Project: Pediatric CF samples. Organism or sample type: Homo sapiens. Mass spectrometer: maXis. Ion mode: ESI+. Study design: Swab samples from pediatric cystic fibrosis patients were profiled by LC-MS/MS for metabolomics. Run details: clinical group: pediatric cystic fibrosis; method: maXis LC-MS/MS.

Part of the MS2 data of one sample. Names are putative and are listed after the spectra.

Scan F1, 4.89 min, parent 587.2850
348.206 28 C22H26N3O+
392.196 24 C23H26N3O3+ loss of C10H13NO3
393.198 10
406.209 34 C21H30N2O6+•
421.233 22 C22H33N2O6+ loss of C11H6N2
447.213 12
464.216 95 C26H30N3O5+ loss of C7H9NO
465.222 100 C26H31N3O5+•
466.228 33
587.286 24 C33H39N4O6+ (precursor)
Scan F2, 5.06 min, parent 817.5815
337.249 5
355.260 78 C24H35O2+
356.264 27
373.272 100 C24H37O3+
374.274 21
Scan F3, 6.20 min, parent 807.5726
311.258 6 C19H35O3+
357.276 16
358.282 12
369.187 5 C17H30NaO7+
415.279 100 C24H40NaO4+
416.283 26
417.288 6
433.290 61
434.295 9
445.239 5
Scan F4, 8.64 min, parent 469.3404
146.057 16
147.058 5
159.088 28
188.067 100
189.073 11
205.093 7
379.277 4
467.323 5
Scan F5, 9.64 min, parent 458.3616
107.076 8
109.099 13
120.078 100
121.081 14
129.068 8
135.114 16
147.116 13 C11H15+
159.110 9
194.115 15
212.234 13

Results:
F1 (587.2850): C33H39N4O6+; most likely C33H38N4O6 as [M+H]+. No structure assigned.
Candidates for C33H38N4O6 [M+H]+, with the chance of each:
C=CC1=C(C)C(Cc2[nH]c(C=c3[nH]c(=CC4=NC(=O)C(C)C4=CC)c(C)c3CCC(=O)O)c(CCC(=O)O)c2C)NC1=O, p=22%
other, p=78%
F2 (817.5815): The ion is C48H81O10+.
Candidates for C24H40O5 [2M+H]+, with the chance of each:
cholic acid, CC(CCC(=O)O)C1CCC2C3C(O)CC4CC(O)CCC4(C)C3CC(O)C12C, p=30%
other, p=70%
F3 (807.5726): The ion is C48H80NaO8+. Likely class: Steroids and steroid derivatives.
F4 (469.3404): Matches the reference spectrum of FA 18:1 amide of tryptophan: C29H44N2O3, ion [M+H]+. The chain is known only by its carbons and double bonds.
F5 (458.3616): The ion is C29H48NO3+.
